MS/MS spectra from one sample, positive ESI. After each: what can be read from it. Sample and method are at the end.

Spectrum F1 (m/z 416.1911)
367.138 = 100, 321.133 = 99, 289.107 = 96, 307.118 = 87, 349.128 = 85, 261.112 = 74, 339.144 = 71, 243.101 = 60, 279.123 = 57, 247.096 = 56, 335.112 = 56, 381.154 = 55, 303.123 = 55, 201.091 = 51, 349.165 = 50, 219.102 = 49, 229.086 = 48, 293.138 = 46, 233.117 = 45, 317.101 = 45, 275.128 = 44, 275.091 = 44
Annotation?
C19H30NO9+; most likely C19H26O9 as [M+NH4]+. No structure assigned. Confidence 0.97. RT 423 s.
Peaks:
201.091 = C13H13O2+
219.102 = C13H15O3+
275.128 = C16H19O4+
279.123 = C15H19O5+
289.107 = C16H17O5+
293.138 = C16H21O5+
303.123 = C17H19O5+
307.118 = C16H19O6+
321.133 = C17H21O6+ loss of C2H9NO3
339.144 = C17H23O7+ loss of C2H7NO2
367.138 = C18H23O8+ loss of CH7NO

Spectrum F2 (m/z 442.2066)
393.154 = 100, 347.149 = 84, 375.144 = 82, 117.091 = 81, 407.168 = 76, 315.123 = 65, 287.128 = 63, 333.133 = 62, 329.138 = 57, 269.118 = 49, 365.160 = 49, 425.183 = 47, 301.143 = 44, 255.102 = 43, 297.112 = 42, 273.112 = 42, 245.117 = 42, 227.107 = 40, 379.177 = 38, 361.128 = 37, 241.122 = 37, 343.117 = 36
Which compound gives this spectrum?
C21H32NO9+; most likely C21H28O9 as [M+NH4]+. No structure assigned. Confidence 0.97. RT 424 s.
Peaks:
117.091 = C6H13O2+
227.107 = C15H15O2+
241.122 = C16H17O2+
245.117 = C15H17O3+
297.112 = C18H17O4+
301.143 = C18H21O4+
315.123 = C18H19O5+
329.138 = C19H21O5+
333.133 = C18H21O6+
347.149 = C19H23O6+ loss of C2H9NO3
365.160 = C19H25O7+ loss of C2H7NO2
375.144 = C20H23O7+ loss of CH9NO2
379.177 = C20H27O7+ loss of CH5NO2
393.154 = C20H25O8+ loss of CH7NO
425.183 = C21H29O9+ loss of NH3

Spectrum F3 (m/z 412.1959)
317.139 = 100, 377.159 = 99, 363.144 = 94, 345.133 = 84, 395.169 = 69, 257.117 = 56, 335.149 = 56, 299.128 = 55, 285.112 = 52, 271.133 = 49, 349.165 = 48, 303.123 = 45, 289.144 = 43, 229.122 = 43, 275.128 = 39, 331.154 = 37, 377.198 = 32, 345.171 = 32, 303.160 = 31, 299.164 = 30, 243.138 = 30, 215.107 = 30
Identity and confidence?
C20H30NO8+; most likely C20H26O8 as [M+NH4]+. No structure assigned. Confidence 0.99. RT 426 s.
Peaks:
215.107 = C14H15O2+
229.122 = C15H17O2+
243.138 = C16H19O2+
271.133 = C17H19O3+
275.128 = C16H19O4+
285.112 = C17H17O4+
289.144 = C17H21O4+
299.128 = C18H19O4+
299.164 = C19H23O3+
303.123 = C17H19O5+
303.160 = C18H23O4+
317.139 = C18H21O5+ loss of C2H9NO3
331.154 = C19H23O5+ loss of CH7NO3
335.149 = C18H23O6+ loss of C2H7NO2
345.133 = C19H21O6+ loss of CH9NO2
349.165 = C19H25O6+ loss of CH5NO2
363.144 = C19H23O7+ loss of CH7NO
377.159 = C20H25O7+ loss of H2O + NH3

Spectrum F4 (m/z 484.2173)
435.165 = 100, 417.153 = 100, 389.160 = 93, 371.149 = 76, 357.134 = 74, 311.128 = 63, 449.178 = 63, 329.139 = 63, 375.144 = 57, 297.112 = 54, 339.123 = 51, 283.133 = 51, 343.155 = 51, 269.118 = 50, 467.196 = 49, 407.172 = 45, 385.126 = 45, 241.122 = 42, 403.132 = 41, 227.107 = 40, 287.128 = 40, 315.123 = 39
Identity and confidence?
C23H34NO10+; most likely C23H30O10 as [M+NH4]+. No structure assigned. Confidence 0.95. RT 426 s.
Peaks:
227.107 = C15H15O2+
241.122 = C16H17O2+
287.128 = C17H19O4+
339.123 = C20H19O5+
343.155 = C20H23O5+
357.134 = C20H21O6+
371.149 = C21H23O6+
375.144 = C20H23O7+
389.160 = C21H25O7+ loss of C2H9NO3
407.172 = C21H27O8+ loss of C2H7NO2
435.165 = C22H27O9+ loss of CH7NO

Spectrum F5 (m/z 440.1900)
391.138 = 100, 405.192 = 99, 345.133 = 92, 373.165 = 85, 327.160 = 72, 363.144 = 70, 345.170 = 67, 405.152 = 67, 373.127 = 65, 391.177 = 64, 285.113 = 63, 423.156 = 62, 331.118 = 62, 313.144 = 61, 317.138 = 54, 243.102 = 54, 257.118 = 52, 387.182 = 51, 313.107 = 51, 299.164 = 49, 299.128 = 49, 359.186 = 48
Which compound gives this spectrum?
The ion is C21H30NO9+. Confidence 0.98. RT 427 s.
Peaks:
243.102 = C15H15O3+
257.118 = C16H17O3+
299.128 = C18H19O4+
299.164 = C19H23O3+
313.107 = C18H17O5+
313.144 = C19H21O4+
317.138 = C18H21O5+
327.160 = C20H23O4+
331.118 = C18H19O6+
345.133 = C19H21O6+ loss of C2H9NO3
345.170 = C20H25O5+ loss of CH5NO4
363.144 = C19H23O7+ loss of C2H7NO2
391.138 = C20H23O8+ loss of CH7NO

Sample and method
Source given for the study: environmental samples
Mass spectrometer: Q Exactive
Study design: Dissolved organic matter from seawater collected during a student cruise in the California Current Ecosystem was extracted on PPL cartridges and profiled by LC-MS.
Setting: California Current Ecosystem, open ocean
Material: seawater dissolved organic matter
Extract: solid-phase extraction, PPL cartridge
Study: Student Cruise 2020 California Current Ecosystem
Tags: DOM, Ocean, CCE
Repository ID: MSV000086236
